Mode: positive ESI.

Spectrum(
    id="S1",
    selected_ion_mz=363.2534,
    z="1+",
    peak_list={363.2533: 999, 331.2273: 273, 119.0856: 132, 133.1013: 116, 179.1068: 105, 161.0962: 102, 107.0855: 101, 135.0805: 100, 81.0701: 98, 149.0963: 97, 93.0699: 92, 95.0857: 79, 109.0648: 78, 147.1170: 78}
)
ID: Composition C22H35O4+; not identified further. (p = 1.00). tR 11.1 min.
Fragment ions: m/z 363.2533 C22H35O4+ (precursor) | m/z 331.2273 C21H31O3+ (loss of CH4O) | m/z 179.1068 C11H15O2+ (loss of C11H20O2) | m/z 161.0962 C11H13O+ | m/z 149.0963 C10H13O+ | m/z 147.1170 C11H15+ | m/z 135.0805 C9H11O+ | m/z 133.1013 C10H13+ | m/z 119.0856 C9H11+ | m/z 109.0648 C7H9O+ | m/z 107.0855 C8H11+ | m/z 95.0857 C7H11+ | m/z 93.0699 C7H9+ | m/z 81.0701 C6H9+

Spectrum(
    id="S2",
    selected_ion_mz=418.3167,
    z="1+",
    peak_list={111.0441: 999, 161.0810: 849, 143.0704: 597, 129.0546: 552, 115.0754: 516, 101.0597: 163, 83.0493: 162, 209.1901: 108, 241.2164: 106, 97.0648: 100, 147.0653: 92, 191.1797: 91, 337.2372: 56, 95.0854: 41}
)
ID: Ion C22H44NO6+, likely [M+NH4]+ of C22H40O6; structure open. Likely class: Fatty Acyls. (p = 1.00). tR 11.1 min.
Fragment ions: m/z 337.2372 C20H33O4+ (loss of C2H11NO2) | m/z 241.2164 C15H29O2+ (loss of C7H15NO4) | m/z 209.1901 C14H25O+ | m/z 191.1797 C14H23+ | m/z 161.0810 C7H13O4+ | m/z 147.0653 C6H11O4+ | m/z 143.0704 C7H11O3+ | m/z 129.0546 C6H9O3+ | m/z 115.0754 C6H11O2+ | m/z 111.0441 C6H7O2+ | m/z 101.0597 C5H9O2+ | m/z 97.0648 C6H9O+ | m/z 95.0854 C7H11+ | m/z 83.0493 C5H7O+

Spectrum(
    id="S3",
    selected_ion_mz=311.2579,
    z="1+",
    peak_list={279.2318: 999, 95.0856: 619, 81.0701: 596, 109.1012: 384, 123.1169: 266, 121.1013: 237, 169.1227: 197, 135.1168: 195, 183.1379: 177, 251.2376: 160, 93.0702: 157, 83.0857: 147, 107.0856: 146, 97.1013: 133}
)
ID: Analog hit: FA 18:2;O | [M+H]+ | delta +14.0157 | +CH2. So [M+H]+ of C19H34O3. The link is tentative. tR 11.1 min.
Fragment ions: m/z 279.2318 C18H31O2+ (loss of CH4O) | m/z 251.2376 C17H31O+ (loss of C2H4O2) | m/z 135.1168 C10H15+ (loss of C9H20O3) | m/z 123.1169 C9H15+ (loss of C10H20O3) | m/z 121.1013 C9H13+ (loss of C10H22O3) | m/z 109.1012 C8H13+ | m/z 107.0856 C8H11+ | m/z 97.1013 C7H13+ | m/z 95.0856 C7H11+ | m/z 93.0702 C7H9+ | m/z 83.0857 C6H11+ | m/z 81.0701 C6H9+

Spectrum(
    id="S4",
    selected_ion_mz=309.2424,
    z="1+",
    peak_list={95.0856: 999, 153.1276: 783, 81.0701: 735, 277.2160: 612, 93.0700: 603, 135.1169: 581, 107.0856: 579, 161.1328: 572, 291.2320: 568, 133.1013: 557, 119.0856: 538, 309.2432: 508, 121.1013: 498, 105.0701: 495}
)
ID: Composition C19H33O3+; not identified further. (p = 0.99). tR 11.1 min.
Fragment ions: m/z 309.2432 C19H33O3+ (precursor) | m/z 291.2320 C19H31O2+ (loss of H2O) | m/z 277.2160 C18H29O2+ (loss of CH4O) | m/z 161.1328 C12H17+ (loss of C7H16O3) | m/z 153.1276 C10H17O+ (loss of C9H16O2) | m/z 135.1169 C10H15+ (loss of C9H18O3) | m/z 133.1013 C10H13+ (loss of C9H20O3) | m/z 121.1013 C9H13+ (loss of C10H20O3) | m/z 119.0856 C9H11+ (loss of C10H22O3) | m/z 107.0856 C8H11+ | m/z 105.0701 C8H9+ | m/z 95.0856 C7H11+ | m/z 93.0700 C7H9+ | m/z 81.0701 C6H9+

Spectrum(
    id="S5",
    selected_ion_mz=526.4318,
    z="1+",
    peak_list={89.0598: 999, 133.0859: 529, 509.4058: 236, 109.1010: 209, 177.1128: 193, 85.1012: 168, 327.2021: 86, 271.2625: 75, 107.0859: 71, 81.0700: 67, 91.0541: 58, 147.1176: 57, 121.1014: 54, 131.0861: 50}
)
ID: Ion C27H60NO8+, likely [M+NH4]+ of C27H56O8; structure open. Likely class: Organooxygen compounds. (p = 0.93). tR 11.1 min.
Fragment ions: m/z 509.4058 C27H57O8+ (loss of NH3) | m/z 327.2021 C14H31O8+ (loss of C13H29N) | m/z 271.2625 C17H35O2+ | m/z 147.1176 C11H15+ | m/z 131.0861 C10H11+ | m/z 121.1014 C9H13+ | m/z 109.1010 C8H13+ | m/z 107.0859 C8H11+ | m/z 91.0541 C7H7+ | m/z 85.1012 C6H13+ | m/z 81.0700 C6H9+
Structure candidates for C27H56O8 [M+NH4]+, most likely first: 0.30 CCCCCCCCCCCCCOCCOCCOCCOCCOCCOCCOCCO | 0.16 CC(C)CCCCCCCCCCOCCOCCOCCOCCOCCOCCOCCO | 0.54 other

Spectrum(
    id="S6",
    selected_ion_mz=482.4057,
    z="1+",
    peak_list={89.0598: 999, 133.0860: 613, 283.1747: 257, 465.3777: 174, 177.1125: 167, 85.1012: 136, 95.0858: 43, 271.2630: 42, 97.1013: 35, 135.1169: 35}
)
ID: Ion C25H56NO7+, likely [M+NH4]+ of C25H52O7; structure open. Likely class: Organooxygen compounds. (p = 0.96). tR 11.1 min.
Fragment ions: m/z 465.3777 C25H53O7+ (loss of NH3) | m/z 283.1747 C12H27O7+ (loss of C13H29N) | m/z 95.0858 C7H11+ | m/z 85.1012 C6H13+
Structure candidates for C25H52O7 [M+NH4]+, most likely first: 0.30 CCCCCCCCCCCCCOCCOCCOCCOCCOCCOCCO | 0.09 CC(C)CCCCCCCCCCOCCOCCOCCOCCOCCOCCO | 0.61 other

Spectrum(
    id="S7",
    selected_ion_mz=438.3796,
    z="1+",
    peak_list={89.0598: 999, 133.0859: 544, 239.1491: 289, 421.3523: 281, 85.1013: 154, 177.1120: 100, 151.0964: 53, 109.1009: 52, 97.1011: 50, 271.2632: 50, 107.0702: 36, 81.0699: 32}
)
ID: Ion C23H52NO6+, likely [M+NH4]+ of C23H48O6; structure open. Likely class: Organooxygen compounds. (p = 0.98). tR 11.1 min.
Fragment ions: m/z 421.3523 C23H49O6+ (loss of NH3) | m/z 239.1491 C10H23O6+ (loss of C13H29N) | m/z 151.0964 C6H15O4+ | m/z 109.1009 C8H13+ | m/z 97.1011 C7H13+ | m/z 85.1013 C6H13+
Structure candidates for C23H48O6 [M+NH4]+, most likely first: 0.30 2-[2-[2-[2-(2-tridecoxyethoxy)ethoxy]ethoxy]ethoxy]ethanol, CCCCCCCCCCCCCOCCOCCOCCOCCOCCO | 0.70 other

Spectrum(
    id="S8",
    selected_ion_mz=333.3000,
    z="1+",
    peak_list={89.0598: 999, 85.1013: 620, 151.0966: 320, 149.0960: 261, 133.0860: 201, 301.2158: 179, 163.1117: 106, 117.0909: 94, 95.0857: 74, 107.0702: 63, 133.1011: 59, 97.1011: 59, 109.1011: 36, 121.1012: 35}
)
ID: Composition C19H41O4+; not identified further. (p = 0.99). tR 11.1 min.
Fragment ions: m/z 151.0966 C6H15O4+ (loss of C13H26) | m/z 133.1011 C10H13+ | m/z 117.0909 C6H13O2+ | m/z 107.0702 C4H11O3+ | m/z 97.1011 C7H13+ | m/z 95.0857 C7H11+ | m/z 85.1013 C6H13+

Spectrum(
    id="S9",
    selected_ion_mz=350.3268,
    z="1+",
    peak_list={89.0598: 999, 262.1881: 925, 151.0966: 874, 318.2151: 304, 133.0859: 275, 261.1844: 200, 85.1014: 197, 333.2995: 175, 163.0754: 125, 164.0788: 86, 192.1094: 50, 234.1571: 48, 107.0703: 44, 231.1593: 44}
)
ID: Ion C19H44NO4+, likely [M+NH4]+ of C19H40O4; structure open. Likely class: Organooxygen compounds. (p = 0.98). tR 11.1 min.
Fragment ions: m/z 333.2995 C19H41O4+ (loss of NH3) | m/z 151.0966 C6H15O4+ (loss of C13H29N) | m/z 107.0703 C4H11O3+ | m/z 85.1014 C6H13+
Structure candidates for C19H40O4 [M+NH4]+, most likely first: 0.43 2-[2-(2-tridecoxyethoxy)ethoxy]ethanol, CCCCCCCCCCCCCOCCOCCOCCO | 0.03 2-[2-[2-(11-methyldodecoxy)ethoxy]ethoxy]ethanol, CC(C)CCCCCCCCCCOCCOCCOCCO | 0.54 other

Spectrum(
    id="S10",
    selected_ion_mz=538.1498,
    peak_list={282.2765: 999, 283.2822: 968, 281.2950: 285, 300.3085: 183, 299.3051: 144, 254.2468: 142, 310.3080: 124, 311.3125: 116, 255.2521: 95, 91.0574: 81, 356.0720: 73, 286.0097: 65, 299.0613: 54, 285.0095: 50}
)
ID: No confident match or formula. tR 11.2 min.

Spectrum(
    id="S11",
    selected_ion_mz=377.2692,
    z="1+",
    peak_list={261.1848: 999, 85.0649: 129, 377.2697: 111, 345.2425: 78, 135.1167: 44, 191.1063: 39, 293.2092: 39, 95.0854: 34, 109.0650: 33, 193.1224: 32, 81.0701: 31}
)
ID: Composition C23H37O4+; not identified further. (p = 0.99). tR 11.3 min.
Fragment ions: m/z 377.2697 C23H37O4+ (precursor) | m/z 345.2425 C22H33O3+ (loss of CH4O) | m/z 261.1848 C17H25O2+ (loss of C6H12O2) | m/z 135.1167 C10H15+ | m/z 85.0649 C5H9O+

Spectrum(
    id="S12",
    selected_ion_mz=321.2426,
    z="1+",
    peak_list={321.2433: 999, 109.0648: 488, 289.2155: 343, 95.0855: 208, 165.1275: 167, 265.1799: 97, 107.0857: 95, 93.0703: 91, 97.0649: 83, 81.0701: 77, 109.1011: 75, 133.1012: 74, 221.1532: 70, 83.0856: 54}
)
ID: Composition C20H33O3+; not identified further. (p = 1.00). tR 11.3 min.
Fragment ions: m/z 321.2433 C20H33O3+ (precursor) | m/z 289.2155 C19H29O2+ (loss of CH4O) | m/z 265.1799 C16H25O3+ (loss of C4H8) | m/z 221.1532 C14H21O2+ (loss of C6H12O) | m/z 165.1275 C11H17O+ (loss of C9H16O2) | m/z 133.1012 C10H13+ (loss of C10H20O3) | m/z 109.1011 C8H13+ | m/z 109.0648 C7H9O+ | m/z 107.0857 C8H11+ | m/z 97.0649 C6H9O+ | m/z 95.0855 C7H11+ | m/z 93.0703 C7H9+ | m/z 83.0856 C6H11+ | m/z 81.0701 C6H9+

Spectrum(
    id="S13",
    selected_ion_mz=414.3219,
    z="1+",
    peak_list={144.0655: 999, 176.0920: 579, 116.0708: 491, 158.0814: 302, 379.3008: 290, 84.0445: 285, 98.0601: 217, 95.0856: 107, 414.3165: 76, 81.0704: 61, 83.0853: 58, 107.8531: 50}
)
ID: Ion C23H44NO5+, likely [M+H]+ of C23H43NO5; structure open. Likely class: Carboxylic acids and derivatives. (p = 0.99). tR 11.3 min.
Fragment ions: m/z 176.0920 C7H14NO4+ | m/z 158.0814 C7H12NO3+ | m/z 144.0655 C6H10NO3+ | m/z 116.0708 C5H10NO2+ | m/z 98.0601 C5H8NO+ | m/z 95.0856 C7H11+ | m/z 84.0445 C4H6NO+ | m/z 83.0853 C6H11+ | m/z 81.0704 C6H9+
Structure candidates for C23H43NO5 [M+H]+, most likely first: 0.30 dimethyl 2-(hexadecanoylamino)pentanedioate, CCCCCCCCCCCCCCCC(=O)NC(CCC(=O)OC)C(=O)OC | 0.70 other

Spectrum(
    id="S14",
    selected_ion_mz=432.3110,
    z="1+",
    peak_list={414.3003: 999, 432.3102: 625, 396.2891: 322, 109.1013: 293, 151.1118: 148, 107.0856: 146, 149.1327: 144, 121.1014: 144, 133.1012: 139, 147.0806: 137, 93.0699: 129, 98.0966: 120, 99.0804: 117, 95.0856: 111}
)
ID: Composition C26H42NO4+; not identified further. (p = 1.00). tR 11.4 min.
Fragment ions: m/z 432.3102 C26H42NO4+ (precursor) | m/z 414.3003 C26H40NO3+ (loss of H2O) | m/z 396.2891 C26H38NO2+ (loss of 2 H2O) | m/z 151.1118 C10H15O+ | m/z 149.1327 C11H17+ | m/z 147.0806 C10H11O+ | m/z 133.1012 C10H13+ | m/z 121.1014 C9H13+ | m/z 109.1013 C8H13+ | m/z 107.0856 C8H11+ | m/z 99.0804 C6H11O+ | m/z 98.0966 C6H12N+ | m/z 95.0856 C7H11+ | m/z 93.0699 C7H9+

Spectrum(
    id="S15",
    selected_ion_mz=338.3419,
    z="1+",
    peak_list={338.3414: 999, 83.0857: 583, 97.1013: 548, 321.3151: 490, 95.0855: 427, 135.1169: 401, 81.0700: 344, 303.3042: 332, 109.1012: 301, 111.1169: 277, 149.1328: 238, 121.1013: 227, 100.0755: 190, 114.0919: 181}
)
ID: Composition C22H44NO+; not identified further. Likely class: Fatty Acyls. (p = 1.00). tR 11.5 min.
Fragment ions: m/z 338.3414 C22H44NO+ (precursor) | m/z 321.3151 C22H41O+ (loss of NH3) | m/z 303.3042 C22H39+ (loss of H2O + NH3) | m/z 149.1328 C11H17+ (loss of C11H27NO) | m/z 135.1169 C10H15+ | m/z 121.1013 C9H13+ | m/z 114.0919 C6H12NO+ | m/z 111.1169 C8H15+ | m/z 109.1012 C8H13+ | m/z 100.0755 C5H10NO+ | m/z 97.1013 C7H13+ | m/z 95.0855 C7H11+ | m/z 83.0857 C6H11+ | m/z 81.0700 C6H9+

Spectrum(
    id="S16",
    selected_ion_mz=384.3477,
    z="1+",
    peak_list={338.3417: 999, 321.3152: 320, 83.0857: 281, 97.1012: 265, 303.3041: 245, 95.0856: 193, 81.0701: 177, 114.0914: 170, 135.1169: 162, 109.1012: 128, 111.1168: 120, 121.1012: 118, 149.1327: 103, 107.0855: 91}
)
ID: Ion C23H46NO3+, likely [M+H]+ of C23H45NO3; structure open. (p = 0.98). tR 11.5 min.
Fragment ions: m/z 338.3417 C22H44NO+ (loss of CH2O2) | m/z 321.3152 C22H41O+ (loss of CH5NO2) | m/z 303.3041 C22H39+ (loss of CH7NO3) | m/z 149.1327 C11H17+ | m/z 135.1169 C10H15+ | m/z 121.1012 C9H13+ | m/z 114.0914 C6H12NO+ | m/z 111.1168 C8H15+ | m/z 109.1012 C8H13+ | m/z 107.0855 C8H11+ | m/z 97.1012 C7H13+ | m/z 95.0856 C7H11+ | m/z 83.0857 C6H11+ | m/z 81.0701 C6H9+
Structure candidates for C23H45NO3 [M+H]+, most likely first: 0.14 23-amino-23-oxotricosanoic acid, NC(=O)CCCCCCCCCCCCCCCCCCCCCC(=O)O | 0.86 other

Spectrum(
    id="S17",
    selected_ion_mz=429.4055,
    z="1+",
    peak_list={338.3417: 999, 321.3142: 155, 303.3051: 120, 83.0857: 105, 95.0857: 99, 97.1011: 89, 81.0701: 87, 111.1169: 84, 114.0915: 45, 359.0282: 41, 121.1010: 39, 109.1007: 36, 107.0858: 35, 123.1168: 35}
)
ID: Composition C25H53N2O3+; not identified further. (p = 0.97). tR 11.5 min.
Fragment ions: m/z 338.3417 C22H44NO+ (loss of C3H9NO2) | m/z 321.3142 C22H41O+ (loss of C3H12N2O2) | m/z 303.3051 C22H39+ (loss of C3H14N2O3) | m/z 114.0915 C6H12NO+ | m/z 111.1169 C8H15+ | m/z 97.1011 C7H13+ | m/z 95.0857 C7H11+ | m/z 83.0857 C6H11+ | m/z 81.0701 C6H9+

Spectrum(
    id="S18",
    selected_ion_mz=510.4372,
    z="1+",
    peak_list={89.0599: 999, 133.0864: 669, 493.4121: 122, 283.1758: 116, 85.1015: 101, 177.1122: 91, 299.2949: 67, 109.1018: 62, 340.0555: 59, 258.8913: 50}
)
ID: Ion C27H60NO7+, likely [M+NH4]+ of C27H56O7; structure open. Likely class: Organooxygen compounds. (p = 0.96). tR 11.6 min.
Fragment ions: m/z 283.1758 C12H27O7+ | m/z 109.1018 C8H13+ | m/z 85.1015 C6H13+
Structure candidates for C27H56O7 [M+NH4]+, most likely first: 0.50 CCCCCCCCCCCCCCCOCCOCCOCCOCCOCCOCCO | 0.50 other

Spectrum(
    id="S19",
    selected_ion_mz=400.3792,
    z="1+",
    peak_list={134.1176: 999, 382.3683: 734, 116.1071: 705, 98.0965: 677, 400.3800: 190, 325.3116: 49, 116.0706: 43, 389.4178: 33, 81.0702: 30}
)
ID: Ion C24H50NO3+, likely [M+H]+ of C24H49NO3; structure open. Likely class: Fatty Acyls. (p = 0.99). tR 11.6 min.
Fragment ions: m/z 400.3800 C24H50NO3+ (precursor) | m/z 382.3683 C24H48NO2+ (loss of H2O) | m/z 134.1176 C6H16NO2+ | m/z 116.1071 C6H14NO+ | m/z 116.0706 C5H10NO2+ | m/z 98.0965 C6H12N+
Structure candidates for C24H49NO3 [M+H]+, most likely first: 0.23 N,N-bis(2-hydroxypropyl)octadecanamide, CCCCCCCCCCCCCCCCCC(=O)N(CC(C)O)CC(C)O | 0.77 other

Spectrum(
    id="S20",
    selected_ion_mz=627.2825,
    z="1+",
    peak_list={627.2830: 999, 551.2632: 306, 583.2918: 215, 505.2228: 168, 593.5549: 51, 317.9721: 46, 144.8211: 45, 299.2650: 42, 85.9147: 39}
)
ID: No annotation. tR 11.6 min.

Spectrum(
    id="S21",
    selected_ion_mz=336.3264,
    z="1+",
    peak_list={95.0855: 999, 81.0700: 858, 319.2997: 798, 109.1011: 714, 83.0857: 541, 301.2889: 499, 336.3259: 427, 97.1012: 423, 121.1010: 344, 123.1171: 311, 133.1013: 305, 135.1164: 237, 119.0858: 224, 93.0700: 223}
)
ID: Composition C22H42NO+; not identified further. (p = 0.99). tR 11.8 min.
Fragment ions: m/z 336.3259 C22H42NO+ (precursor) | m/z 319.2997 C22H39O+ (loss of NH3) | m/z 301.2889 C22H37+ (loss of H2O + NH3) | m/z 135.1164 C10H15+ | m/z 133.1013 C10H13+ | m/z 123.1171 C9H15+ | m/z 121.1010 C9H13+ | m/z 119.0858 C9H11+ | m/z 109.1011 C8H13+ | m/z 97.1012 C7H13+ | m/z 95.0855 C7H11+ | m/z 93.0700 C7H9+ | m/z 83.0857 C6H11+ | m/z 81.0700 C6H9+

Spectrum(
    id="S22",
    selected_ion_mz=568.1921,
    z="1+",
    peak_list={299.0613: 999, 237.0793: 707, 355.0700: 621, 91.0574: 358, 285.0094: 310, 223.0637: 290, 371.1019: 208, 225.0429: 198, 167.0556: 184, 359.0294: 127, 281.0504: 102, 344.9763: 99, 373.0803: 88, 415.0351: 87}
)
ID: Unknown. tR 11.8 min.

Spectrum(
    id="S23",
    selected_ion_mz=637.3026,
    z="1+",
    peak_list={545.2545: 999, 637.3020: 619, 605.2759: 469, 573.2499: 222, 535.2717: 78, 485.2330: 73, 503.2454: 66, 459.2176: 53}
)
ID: Ion C37H41N4O6+, likely [M+H]+ of C37H40N4O6; structure open. Likely class: Tetrapyrroles and derivatives. (p = 0.99). tR 11.8 min.
Fragment ions: m/z 637.3020 C37H41N4O6+ (precursor) | m/z 605.2759 C36H37N4O5+ (loss of CH4O) | m/z 573.2499 C35H33N4O4+ (loss of C2H8O2) | m/z 545.2545 C34H33N4O3+ (loss of C3H8O3) | m/z 535.2717 C33H35N4O3+ (loss of C4H6O3) | m/z 503.2454 C32H31N4O2+ (loss of C5H10O4)
Structure candidates for C37H40N4O6 [M+H]+, most likely first: 0.26 C=Cc1c(C)c2cc3nc(c(CC(=O)OC)c4nc(cc5[nH]c(cc1[nH]2)c(C)c5CC)C(C)=C4C(=O)OC)C(=CCC(=O)OC)C3C | 0.03 C=Cc1c(C)c2cc3nc(c(CCC(=O)OC)c4nc(cc5[nH]c(cc1[nH]2)c(C)c5CC)C(C)=C4C(=O)OC)C(CCC(=O)O)=C3C | 0.71 other

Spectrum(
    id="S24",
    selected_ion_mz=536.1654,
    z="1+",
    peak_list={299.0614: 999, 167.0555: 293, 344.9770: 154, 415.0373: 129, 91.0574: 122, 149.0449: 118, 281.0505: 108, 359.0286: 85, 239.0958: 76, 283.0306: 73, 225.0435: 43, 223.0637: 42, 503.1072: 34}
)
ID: Not annotated. tR 12.1 min.

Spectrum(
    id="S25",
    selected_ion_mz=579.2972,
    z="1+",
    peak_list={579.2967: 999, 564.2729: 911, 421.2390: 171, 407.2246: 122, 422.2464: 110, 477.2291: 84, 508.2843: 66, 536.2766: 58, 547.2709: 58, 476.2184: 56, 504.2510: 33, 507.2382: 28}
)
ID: Ion C35H39N4O4+, likely [M+H]+ of C35H38N4O4; structure open. Likely class: Tetrapyrroles and derivatives. (p = 0.95). tR 12.3 min.
Fragment ions: m/z 579.2967 C35H39N4O4+ (precursor) | m/z 564.2729 C34H36N4O4+• | m/z 547.2709 C34H35N4O3+ (loss of CH4O) | m/z 508.2843 C34H38NO3+ (loss of CHN3O) | m/z 477.2291 C30H29N4O2+ (loss of C5H10O2)
Structure candidates for C35H38N4O4 [M+H]+, most likely first: 0.13 CCC1=C(C)C2=NC1=CC1=C(C)C3=C(O)CC(=C4NC(=C(C)C5=NC(=C2)C(C(C)=O)=C5C)C(C)C4CCC(=O)OC)C3=N1 | 0.06 CCC(O)=C1C2=NC(=C1C)C=C1NC(=C3CC(=O)C4=C(C)C(=CC5=NC(=C2)C(C)=C5CC)N=C34)C(CCC(=O)OC)C1C | 0.81 other

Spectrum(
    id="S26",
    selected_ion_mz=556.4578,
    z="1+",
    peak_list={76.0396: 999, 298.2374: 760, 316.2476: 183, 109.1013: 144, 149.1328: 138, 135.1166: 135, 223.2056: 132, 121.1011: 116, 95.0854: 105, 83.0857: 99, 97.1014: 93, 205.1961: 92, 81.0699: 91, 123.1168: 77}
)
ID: Composition C32H62NO6+; not identified further. Likely class: Carboxylic acids and derivatives. (p = 1.00). tR 12.6 min.
Fragment ions: m/z 316.2476 C17H34NO4+ | m/z 298.2374 C17H32NO3+ | m/z 223.2056 C15H27O+ | m/z 205.1961 C15H25+ | m/z 149.1328 C11H17+ | m/z 135.1166 C10H15+ | m/z 123.1168 C9H15+ | m/z 121.1011 C9H13+ | m/z 109.1013 C8H13+ | m/z 97.1014 C7H13+ | m/z 95.0854 C7H11+ | m/z 83.0857 C6H11+ | m/z 81.0699 C6H9+ | m/z 76.0396 C2H6NO2+

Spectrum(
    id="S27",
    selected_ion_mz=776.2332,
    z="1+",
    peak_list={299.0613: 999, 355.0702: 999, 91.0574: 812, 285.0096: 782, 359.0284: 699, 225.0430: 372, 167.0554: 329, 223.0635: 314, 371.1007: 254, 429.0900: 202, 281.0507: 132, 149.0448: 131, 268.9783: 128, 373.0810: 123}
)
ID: Unknown. tR 12.6 min.

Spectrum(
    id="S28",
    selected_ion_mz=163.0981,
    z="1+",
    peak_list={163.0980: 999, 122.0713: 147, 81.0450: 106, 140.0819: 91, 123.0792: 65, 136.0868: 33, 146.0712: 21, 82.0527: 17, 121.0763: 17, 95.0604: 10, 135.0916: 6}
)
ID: Composition C8H11N4+; not identified further. (p = 1.00). tR 12.8 min.
Fragment ions: m/z 163.0980 C8H11N4+ (precursor) | m/z 146.0712 C8H8N3+ (loss of NH3) | m/z 136.0868 C7H10N3+ (loss of HCN) | m/z 123.0792 C6H9N3+• | m/z 122.0713 C6H8N3+ (loss of C2H3N) | m/z 121.0763 C7H9N2+ (loss of CH2N2) | m/z 95.0604 C5H7N2+ (loss of C3H4N2) | m/z 81.0450 C4H5N2+ (loss of C4H6N2)

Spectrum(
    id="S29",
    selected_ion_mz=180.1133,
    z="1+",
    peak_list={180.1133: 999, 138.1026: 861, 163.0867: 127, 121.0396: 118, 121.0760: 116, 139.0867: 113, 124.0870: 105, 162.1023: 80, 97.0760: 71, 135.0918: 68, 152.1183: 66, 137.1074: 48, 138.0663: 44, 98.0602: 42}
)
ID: Ion C9H14N3O+, likely [M+H]+ of C9H13N3O; structure open. (p = 0.81). tR 12.8 min.
Fragment ions: m/z 180.1133 C9H14N3O+ (precursor) | m/z 163.0867 C9H11N2O+ (loss of NH3) | m/z 162.1023 C9H12N3+ (loss of H2O) | m/z 152.1183 C8H14N3+ (loss of CO) | m/z 139.0867 C7H11N2O+ (loss of C2H3N) | m/z 138.1026 C7H12N3+ (loss of C2H2O) | m/z 138.0663 C6H8N3O+ (loss of C3H6) | m/z 137.1074 C8H13N2+ (loss of HNCO) | m/z 135.0918 C8H11N2+ (loss of CH3NO) | m/z 124.0870 C6H10N3+ (loss of C3H4O) | m/z 121.0760 C7H9N2+ (loss of C2H5NO) | m/z 121.0396 C6H5N2O+ (loss of C3H9N) | m/z 98.0602 C5H8NO+ (loss of C4H6N2) | m/z 97.0760 C5H9N2+ (loss of C4H5NO)

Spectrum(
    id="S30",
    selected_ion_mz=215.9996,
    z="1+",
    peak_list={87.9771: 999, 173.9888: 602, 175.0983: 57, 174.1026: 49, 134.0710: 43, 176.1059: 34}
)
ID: No confident match or formula. tR 12.8 min.

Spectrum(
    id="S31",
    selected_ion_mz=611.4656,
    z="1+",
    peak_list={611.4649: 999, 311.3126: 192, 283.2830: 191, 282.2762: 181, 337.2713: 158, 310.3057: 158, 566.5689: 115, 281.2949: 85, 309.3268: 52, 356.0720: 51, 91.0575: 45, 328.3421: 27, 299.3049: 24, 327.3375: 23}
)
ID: Unknown. tR 12.9 min.

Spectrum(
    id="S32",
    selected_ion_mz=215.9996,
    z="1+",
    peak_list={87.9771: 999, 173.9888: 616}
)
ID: No confident match or formula. tR 12.9 min.

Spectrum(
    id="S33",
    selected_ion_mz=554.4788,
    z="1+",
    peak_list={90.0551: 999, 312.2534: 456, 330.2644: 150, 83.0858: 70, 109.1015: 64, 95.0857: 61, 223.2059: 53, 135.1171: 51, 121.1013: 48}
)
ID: Composition C33H64NO5+; not identified further. Likely class: Carboxylic acids and derivatives. (p = 1.00). tR 13.0 min.
Fragment ions: m/z 330.2644 C18H36NO4+ | m/z 312.2534 C18H34NO3+ | m/z 223.2059 C15H27O+ | m/z 135.1171 C10H15+ | m/z 121.1013 C9H13+ | m/z 109.1015 C8H13+ | m/z 95.0857 C7H11+ | m/z 90.0551 C3H8NO2+ | m/z 83.0858 C6H11+

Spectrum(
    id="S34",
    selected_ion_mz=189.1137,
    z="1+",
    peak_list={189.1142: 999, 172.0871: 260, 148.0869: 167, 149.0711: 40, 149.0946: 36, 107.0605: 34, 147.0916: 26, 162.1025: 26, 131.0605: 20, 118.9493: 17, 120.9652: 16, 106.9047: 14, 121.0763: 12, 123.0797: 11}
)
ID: Composition C10H13N4+; not identified further. (p = 1.00). tR 13.1 min.
Fragment ions: m/z 189.1142 C10H13N4+ (precursor) | m/z 172.0871 C10H10N3+ (loss of NH3) | m/z 162.1025 C9H12N3+ (loss of HCN) | m/z 149.0946 C8H11N3+• | m/z 148.0869 C8H10N3+ (loss of C2H3N) | m/z 147.0916 C9H11N2+ (loss of CH2N2) | m/z 131.0605 C8H7N2+ (loss of C2H6N2) | m/z 121.0763 C7H9N2+ (loss of C3H4N2) | m/z 107.0605 C6H7N2+ (loss of C4H6N2)

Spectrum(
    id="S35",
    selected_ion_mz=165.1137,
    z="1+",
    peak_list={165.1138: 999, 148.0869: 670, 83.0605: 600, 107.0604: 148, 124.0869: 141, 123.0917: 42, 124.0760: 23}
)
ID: Composition C8H13N4+; not identified further. (p = 1.00). tR 13.1 min.
Fragment ions: m/z 165.1138 C8H13N4+ (precursor) | m/z 148.0869 C8H10N3+ (loss of NH3) | m/z 124.0869 C6H10N3+ (loss of C2H3N) | m/z 123.0917 C7H11N2+ (loss of CH2N2) | m/z 107.0604 C6H7N2+ (loss of C2H6N2) | m/z 83.0605 C4H7N2+ (loss of C4H6N2)

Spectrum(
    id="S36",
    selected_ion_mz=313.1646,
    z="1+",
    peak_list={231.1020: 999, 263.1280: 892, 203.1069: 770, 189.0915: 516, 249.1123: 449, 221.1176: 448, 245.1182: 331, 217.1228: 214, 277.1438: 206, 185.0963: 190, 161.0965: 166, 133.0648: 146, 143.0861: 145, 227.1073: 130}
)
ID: Composition C16H25O6+; not identified further. (p = 1.00). tR 13.5 min.
Fragment ions: m/z 277.1438 C16H21O4+ (loss of 2 H2O) | m/z 263.1280 C15H19O4+ (loss of CH6O2) | m/z 249.1123 C14H17O4+ (loss of C2H8O2) | m/z 245.1182 C15H17O3+ (loss of CH8O3) | m/z 231.1020 C14H15O3+ (loss of C2H10O3) | m/z 227.1073 C15H15O2+ (loss of CH10O4) | m/z 221.1176 C13H17O3+ (loss of C3H8O3) | m/z 217.1228 C14H17O2+ (loss of C2H8O4) | m/z 203.1069 C13H15O2+ (loss of C3H10O4) | m/z 185.0963 C13H13O+ (loss of C3H12O5) | m/z 161.0965 C11H13O+ (loss of C5H12O5) | m/z 143.0861 C11H11+ (loss of C5H14O6) | m/z 133.0648 C9H9O+ (loss of C7H16O5)

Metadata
Source given for the study: environmental samples
Acquired on: Q Exactive
Extract: solid phase extraction (PPL), methanol
Method: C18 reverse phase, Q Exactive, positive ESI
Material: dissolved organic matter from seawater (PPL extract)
Data set: Lab ETNP 2017 and 2018
